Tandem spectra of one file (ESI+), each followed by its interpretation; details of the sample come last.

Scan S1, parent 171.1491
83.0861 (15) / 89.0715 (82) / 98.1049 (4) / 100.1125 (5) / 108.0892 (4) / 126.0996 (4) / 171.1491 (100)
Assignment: Likely formula C9H18N2O ([M+H]+, ion C9H19N2O+). Confidence 0.91. It comes off at 5.6 min.
Possible structures for C9H18N2O [M+H]+ (probability): 2-amino-N-cyclohexylpropanamide, CC(N)C(=O)NC1CCCCC1, p=8% | 2-(methylamino)-N-(1-methylcyclopentyl)acetamide, CNCC(=O)NC1(C)CCCC1, p=4% | 1-Cyclohexyl-3-ethylurea, CCNC(=O)NC1CCCCC1, p=4% | something else, p=84%
Peak formulas, by exact mass: 83.0861 C6H11+ loss of C3H8N2O | 89.0715 C3H9N2O+ loss of C6H10 | 100.1125 C6H14N+ loss of C3H5NO | 171.1491 C9H19N2O+ (precursor)

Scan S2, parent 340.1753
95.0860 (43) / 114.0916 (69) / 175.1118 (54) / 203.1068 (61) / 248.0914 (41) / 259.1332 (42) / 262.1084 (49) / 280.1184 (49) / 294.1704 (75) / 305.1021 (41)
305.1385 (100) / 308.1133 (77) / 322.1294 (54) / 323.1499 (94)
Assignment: Composition C17H26NO6+; not identified further. Confidence 1.00. It comes off at 5.2 min.
Peak formulas, by exact mass: 95.0860 C7H11+ | 114.0916 C6H12NO+ | 175.1118 C12H15O+ | 203.1068 C13H15O2+ | 259.1332 C16H19O3+ loss of CH7NO3 | 262.1084 C14H16NO4+ loss of C3H10O2 | 280.1184 C14H18NO5+ loss of C3H8O | 294.1704 C16H24NO4+ loss of CH2O2 | 305.1385 C17H21O5+ loss of H2O + NH3 | 323.1499 C17H23O6+ loss of NH3

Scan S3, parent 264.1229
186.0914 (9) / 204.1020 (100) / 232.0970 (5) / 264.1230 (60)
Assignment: Composition C14H18NO4+; not identified further. Confidence 1.00. It comes off at 5.3 min.
Peak formulas, by exact mass: 186.0914 C12H12NO+ loss of C2H6O3 | 204.1020 C12H14NO2+ loss of C2H4O2 | 232.0970 C13H14NO3+ loss of CH4O | 264.1230 C14H18NO4+ (precursor)

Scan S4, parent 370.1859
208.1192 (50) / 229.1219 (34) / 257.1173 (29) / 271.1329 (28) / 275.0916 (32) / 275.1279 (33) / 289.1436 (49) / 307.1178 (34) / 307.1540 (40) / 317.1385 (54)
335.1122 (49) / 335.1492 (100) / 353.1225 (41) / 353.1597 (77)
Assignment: Composition C18H28NO7+; not identified further. Confidence 1.00. It comes off at 5.4 min.
Peak formulas, by exact mass: 208.1192 C8H18NO5+ | 229.1219 C15H17O2+ | 257.1173 C16H17O3+ | 271.1329 C17H19O3+ loss of CH9NO4 | 275.0916 C15H15O5+ loss of C3H13NO2 | 275.1279 C16H19O4+ loss of C2H9NO3 | 289.1436 C17H21O4+ loss of CH7NO3 | 307.1178 C16H19O6+ loss of C2H9NO | 307.1540 C17H23O5+ loss of CH5NO2 | 317.1385 C18H21O5+ loss of 2 H2O + NH3 | 335.1492 C18H23O6+ loss of H2O + NH3 | 353.1597 C18H25O7+ loss of NH3

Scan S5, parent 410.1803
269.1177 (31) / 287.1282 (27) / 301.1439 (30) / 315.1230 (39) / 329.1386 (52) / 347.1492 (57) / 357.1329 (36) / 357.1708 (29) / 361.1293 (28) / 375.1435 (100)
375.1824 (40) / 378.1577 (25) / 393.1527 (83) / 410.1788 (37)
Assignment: Likely formula C20H24O8 ([M+NH4]+, ion C20H28NO8+). Confidence 0.96. It comes off at 5.7 min.
Peak formulas, by exact mass: 269.1177 C17H17O3+ | 287.1282 C17H19O4+ | 301.1439 C18H21O4+ | 315.1230 C18H19O5+ loss of C2H9NO3 | 329.1386 C19H21O5+ loss of CH7NO3 | 347.1492 C19H23O6+ loss of CH5NO2 | 361.1293 C19H21O7+ loss of CH7NO | 375.1435 C20H23O7+ loss of H2O + NH3 | 410.1788 C20H28NO8+ (precursor)

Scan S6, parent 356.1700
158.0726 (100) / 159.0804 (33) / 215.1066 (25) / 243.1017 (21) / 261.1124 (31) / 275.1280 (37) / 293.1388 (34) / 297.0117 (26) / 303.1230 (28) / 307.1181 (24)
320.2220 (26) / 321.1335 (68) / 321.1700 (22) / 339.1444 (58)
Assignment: Likely formula C17H22O7 ([M+NH4]+, ion C17H26NO7+). Confidence 0.99. It comes off at 5.3 min.
Peak formulas, by exact mass: 158.0726 C11H10O+• | 159.0804 C11H11O+ | 215.1066 C14H15O2+ | 243.1017 C15H15O3+ | 261.1124 C15H17O4+ loss of C2H9NO3 | 275.1280 C16H19O4+ loss of CH7NO3 | 293.1388 C16H21O5+ loss of CH5NO2 | 303.1230 C17H19O5+ loss of 2 H2O + NH3 | 307.1181 C16H19O6+ loss of CH7NO | 321.1335 C17H21O6+ loss of H2O + NH3 | 339.1444 C17H23O7+ loss of NH3

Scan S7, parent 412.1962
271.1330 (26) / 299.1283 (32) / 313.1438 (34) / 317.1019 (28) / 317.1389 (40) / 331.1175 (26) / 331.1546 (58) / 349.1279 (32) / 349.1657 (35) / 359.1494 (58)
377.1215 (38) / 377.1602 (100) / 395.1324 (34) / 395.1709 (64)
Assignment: Likely formula C20H26O8 ([M+NH4]+, ion C20H30NO8+). Confidence 0.99. It comes off at 5.4 min.
Peak formulas, by exact mass: 271.1330 C17H19O3+ | 299.1283 C18H19O4+ | 313.1438 C19H21O4+ loss of CH9NO4 | 317.1019 C17H17O6+ loss of C3H13NO2 | 317.1389 C18H21O5+ loss of C2H9NO3 | 331.1175 C18H19O6+ loss of C2H11NO2 | 331.1546 C19H23O5+ loss of CH7NO3 | 349.1279 C18H21O7+ loss of C2H9NO | 349.1657 C19H25O6+ loss of CH5NO2 | 359.1494 C20H23O6+ loss of 2 H2O + NH3 | 377.1602 C20H25O7+ loss of H2O + NH3 | 395.1709 C20H27O8+ loss of NH3

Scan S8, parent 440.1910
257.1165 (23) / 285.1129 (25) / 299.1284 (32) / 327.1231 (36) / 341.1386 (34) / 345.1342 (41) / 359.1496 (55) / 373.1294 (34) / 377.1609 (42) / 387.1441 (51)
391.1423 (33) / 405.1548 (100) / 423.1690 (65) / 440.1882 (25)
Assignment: Likely formula C21H26O9 ([M+NH4]+, ion C21H30NO9+). Confidence 0.94. It comes off at 5.2 min.
Peak formulas, by exact mass: 299.1284 C18H19O4+ | 327.1231 C19H19O5+ | 341.1386 C20H21O5+ loss of CH9NO4 | 345.1342 C19H21O6+ loss of C2H9NO3 | 359.1496 C20H23O6+ loss of CH7NO3 | 373.1294 C20H21O7+ loss of CH9NO2 | 377.1609 C20H25O7+ loss of CH5NO2 | 387.1441 C21H23O7+ loss of 2 H2O + NH3 | 405.1548 C21H25O8+ loss of H2O + NH3 | 440.1882 C21H30NO9+ (precursor)

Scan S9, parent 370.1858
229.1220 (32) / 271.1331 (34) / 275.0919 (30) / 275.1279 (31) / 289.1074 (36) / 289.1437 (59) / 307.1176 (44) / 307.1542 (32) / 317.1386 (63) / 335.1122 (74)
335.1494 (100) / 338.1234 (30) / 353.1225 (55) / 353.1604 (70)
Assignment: Likely formula C18H24O7 ([M+NH4]+, ion C18H28NO7+). Confidence 0.98. It comes off at 5.0 min.
Peak formulas, by exact mass: 229.1220 C15H17O2+ | 271.1331 C17H19O3+ loss of CH9NO4 | 275.0919 C15H15O5+ loss of C3H13NO2 | 275.1279 C16H19O4+ loss of C2H9NO3 | 289.1074 C16H17O5+ loss of C2H11NO2 | 289.1437 C17H21O4+ loss of CH7NO3 | 307.1176 C16H19O6+ loss of C2H9NO | 307.1542 C17H23O5+ loss of CH5NO2 | 317.1386 C18H21O5+ loss of 2 H2O + NH3 | 335.1494 C18H23O6+ loss of H2O + NH3 | 353.1604 C18H25O7+ loss of NH3

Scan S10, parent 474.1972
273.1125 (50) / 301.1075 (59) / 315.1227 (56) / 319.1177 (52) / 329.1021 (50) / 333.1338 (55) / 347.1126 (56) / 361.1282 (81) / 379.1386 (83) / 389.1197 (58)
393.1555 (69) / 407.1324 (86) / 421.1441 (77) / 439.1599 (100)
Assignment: Likely formula C21H28O11 ([M+NH4]+, ion C21H32NO11+). Confidence 0.90. It comes off at 5.4 min.
Peak formulas, by exact mass: 315.1227 C18H19O5+ | 329.1021 C18H17O6+ | 333.1338 C18H21O6+ | 347.1126 C18H19O7+ | 361.1282 C19H21O7+ | 379.1386 C19H23O8+ loss of C2H9NO3 | 393.1555 C20H25O8+ loss of CH7NO3 | 439.1599 C21H27O10+ loss of H2O + NH3

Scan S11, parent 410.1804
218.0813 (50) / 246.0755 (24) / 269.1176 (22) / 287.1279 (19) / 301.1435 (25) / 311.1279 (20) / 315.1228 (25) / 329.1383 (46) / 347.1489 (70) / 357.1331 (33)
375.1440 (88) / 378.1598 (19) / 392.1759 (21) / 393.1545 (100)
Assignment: Composition C20H28NO8+; not identified further. Confidence 0.97. It comes off at 5.2 min.
Peak formulas, by exact mass: 218.0813 C12H12NO3+ | 269.1176 C17H17O3+ | 287.1279 C17H19O4+ | 301.1435 C18H21O4+ | 311.1279 C19H19O4+ loss of CH9NO4 | 315.1228 C18H19O5+ loss of C2H9NO3 | 329.1383 C19H21O5+ loss of CH7NO3 | 347.1489 C19H23O6+ loss of CH5NO2 | 357.1331 C20H21O6+ loss of 2 H2O + NH3 | 375.1440 C20H23O7+ loss of H2O + NH3 | 393.1545 C20H25O8+ loss of NH3

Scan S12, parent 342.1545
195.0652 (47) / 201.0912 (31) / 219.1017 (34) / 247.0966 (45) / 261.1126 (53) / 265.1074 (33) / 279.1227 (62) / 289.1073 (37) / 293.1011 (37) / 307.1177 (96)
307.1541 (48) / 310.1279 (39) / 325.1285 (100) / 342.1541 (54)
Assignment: Composition C16H24NO7+; not identified further. Confidence 1.00. It comes off at 5.0 min.
Peak formulas, by exact mass: 195.0652 C10H11O4+ | 201.0912 C13H13O2+ | 219.1017 C13H15O3+ | 247.0966 C14H15O4+ loss of C2H9NO3 | 261.1126 C15H17O4+ loss of CH7NO3 | 265.1074 C14H17O5+ loss of C2H7NO2 | 279.1227 C15H19O5+ loss of CH5NO2 | 289.1073 C16H17O5+ loss of 2 H2O + NH3 | 307.1177 C16H19O6+ loss of H2O + NH3 | 325.1285 C16H21O7+ loss of NH3 | 342.1541 C16H24NO7+ (precursor)

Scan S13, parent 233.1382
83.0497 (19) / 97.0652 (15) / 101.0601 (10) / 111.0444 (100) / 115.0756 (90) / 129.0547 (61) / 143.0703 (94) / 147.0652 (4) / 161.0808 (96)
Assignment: Likely formula C11H20O5 ([M+H]+, ion C11H21O5+). Confidence 1.00. It comes off at 5.7 min.
Possible structures for C11H20O5 [M+H]+ (probability): 6-O-(4-hydroxybutyl) 1-O-methyl hexanedioate, COC(=O)CCCCC(=O)OCCCCO, p=26% | 7-(4-hydroxybutoxy)-7-oxoheptanoic acid, O=C(O)CCCCCC(=O)OCCCCO, p=16% | neopentyl glycol adipate, CC(C)(CO)COC(=O)CCCCC(=O)O, p=3% | something else, p=55%
Peak formulas, by exact mass: 83.0497 C5H7O+ | 97.0652 C6H9O+ | 101.0601 C5H9O2+ | 111.0444 C6H7O2+ | 115.0756 C6H11O2+ | 129.0547 C6H9O3+ | 143.0703 C7H11O3+ loss of C4H10O2 | 147.0652 C6H11O4+ loss of C5H10O | 161.0808 C7H13O4+ loss of C4H8O

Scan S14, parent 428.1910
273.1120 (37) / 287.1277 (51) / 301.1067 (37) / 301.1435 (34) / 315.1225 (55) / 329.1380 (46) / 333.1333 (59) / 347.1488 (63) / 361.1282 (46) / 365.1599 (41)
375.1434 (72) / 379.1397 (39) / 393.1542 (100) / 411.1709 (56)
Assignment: Likely formula C20H26O9 ([M+NH4]+, ion C20H30NO9+). Confidence 0.98. It comes off at 5.1 min.
Peak formulas, by exact mass: 287.1277 C17H19O4+ | 301.1435 C18H21O4+ | 315.1225 C18H19O5+ | 333.1333 C18H21O6+ loss of C2H9NO3 | 347.1488 C19H23O6+ loss of CH7NO3 | 361.1282 C19H21O7+ loss of CH9NO2 | 365.1599 C19H25O7+ loss of CH5NO2 | 379.1397 C19H23O8+ loss of CH7NO | 393.1542 C20H25O8+ loss of H2O + NH3

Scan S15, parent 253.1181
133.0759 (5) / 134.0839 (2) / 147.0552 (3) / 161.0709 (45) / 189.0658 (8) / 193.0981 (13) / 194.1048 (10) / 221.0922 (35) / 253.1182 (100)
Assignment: Likely formula C12H16N2O4 ([M+H]+, ion C12H17N2O4+). Confidence 0.99. It comes off at 5.6 min.
Possible structures for C12H16N2O4 [M+H]+ (probability): methyl 3-[5-(3-methoxy-3-oxopropyl)pyrazin-2-yl]propanoate, COC(=O)CCc1cnc(CCC(=O)OC)cn1, p=11% | something else, p=89%
Peak formulas, by exact mass: 133.0759 C8H9N2+ | 147.0552 C8H7N2O+ | 161.0709 C9H9N2O+ loss of C3H8O3 | 189.0658 C10H9N2O2+ loss of C2H8O2 | 193.0981 C10H13N2O2+ loss of C2H4O2 | 194.1048 C10H14N2O2+• | 221.0922 C11H13N2O3+ loss of CH4O | 253.1182 C12H17N2O4+ (precursor)

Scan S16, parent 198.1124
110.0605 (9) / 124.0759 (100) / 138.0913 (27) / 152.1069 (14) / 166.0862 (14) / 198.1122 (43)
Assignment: Likely formula C10H15NO3 ([M+H]+, ion C10H16NO3+). Confidence 0.72. It comes off at 5.0 min.
Peak formulas, by exact mass: 110.0605 C6H8NO+ loss of C4H8O2 | 124.0759 C7H10NO+ loss of C3H6O2 | 138.0913 C8H12NO+ loss of C2H4O2 | 152.1069 C9H14NO+ loss of CH2O2 | 166.0862 C9H12NO2+ loss of CH4O | 198.1122 C10H16NO3+ (precursor)

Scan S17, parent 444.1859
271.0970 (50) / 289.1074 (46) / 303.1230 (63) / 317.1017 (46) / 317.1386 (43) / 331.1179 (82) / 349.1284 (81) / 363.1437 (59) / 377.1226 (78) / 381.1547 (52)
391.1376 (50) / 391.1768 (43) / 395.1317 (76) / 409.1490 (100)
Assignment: Likely formula C20H26O10 ([M+NH4]+, ion C20H30NO10+). Confidence 0.96. It comes off at 5.7 min.
Peak formulas, by exact mass: 303.1230 C17H19O5+ | 317.1017 C17H17O6+ | 317.1386 C18H21O5+ | 331.1179 C18H19O6+ | 349.1284 C18H21O7+ loss of C2H9NO3 | 363.1437 C19H23O7+ loss of CH7NO3 | 381.1547 C19H25O8+ loss of CH5NO2 | 409.1490 C20H25O9+ loss of H2O + NH3

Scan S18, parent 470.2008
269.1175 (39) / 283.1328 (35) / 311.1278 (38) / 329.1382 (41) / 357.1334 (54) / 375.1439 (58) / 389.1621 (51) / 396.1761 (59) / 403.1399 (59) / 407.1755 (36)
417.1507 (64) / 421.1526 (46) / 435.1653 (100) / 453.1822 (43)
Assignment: Likely formula C22H28O10 ([M+NH4]+, ion C22H32NO10+). Confidence 0.95. It comes off at 5.6 min.
Peak formulas, by exact mass: 311.1278 C19H19O4+ | 329.1382 C19H21O5+ | 357.1334 C20H21O6+ | 375.1439 C20H23O7+ loss of C2H9NO3 | 403.1399 C21H23O8+ loss of CH9NO2 | 435.1653 C22H27O9+ loss of H2O + NH3

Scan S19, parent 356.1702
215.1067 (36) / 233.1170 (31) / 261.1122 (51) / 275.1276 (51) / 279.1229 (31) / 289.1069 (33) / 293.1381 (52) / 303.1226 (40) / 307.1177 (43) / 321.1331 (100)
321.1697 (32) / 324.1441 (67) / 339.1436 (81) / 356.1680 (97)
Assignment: No confident match or formula. It comes off at 5.6 min.

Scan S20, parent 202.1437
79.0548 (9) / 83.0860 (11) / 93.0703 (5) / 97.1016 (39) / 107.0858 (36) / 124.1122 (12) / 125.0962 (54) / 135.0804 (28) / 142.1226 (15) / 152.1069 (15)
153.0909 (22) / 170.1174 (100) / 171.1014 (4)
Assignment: Composition C10H20NO3+; not identified further. Class: Fatty Acyls. Confidence 1.00. It comes off at 5.5 min.
Peak formulas, by exact mass: 79.0548 C6H7+ | 83.0860 C6H11+ | 93.0703 C7H9+ | 97.1016 C7H13+ | 107.0858 C8H11+ loss of C2H9NO3 | 124.1122 C8H14N+ loss of C2H6O3 | 125.0962 C8H13O+ loss of C2H7NO2 | 135.0804 C9H11O+ loss of CH9NO2 | 142.1226 C8H16NO+ loss of C2H4O2 | 152.1069 C9H14NO+ loss of CH6O2 | 153.0909 C9H13O2+ loss of CH7NO | 170.1174 C9H16NO2+ loss of CH4O | 171.1014 C9H15O3+ loss of CH5N

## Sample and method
Source given for the study: environmental samples
Acquired on: Q Exactive
Setting: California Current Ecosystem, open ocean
Material: seawater dissolved organic matter
Extract: solid-phase extraction, PPL cartridge
Title: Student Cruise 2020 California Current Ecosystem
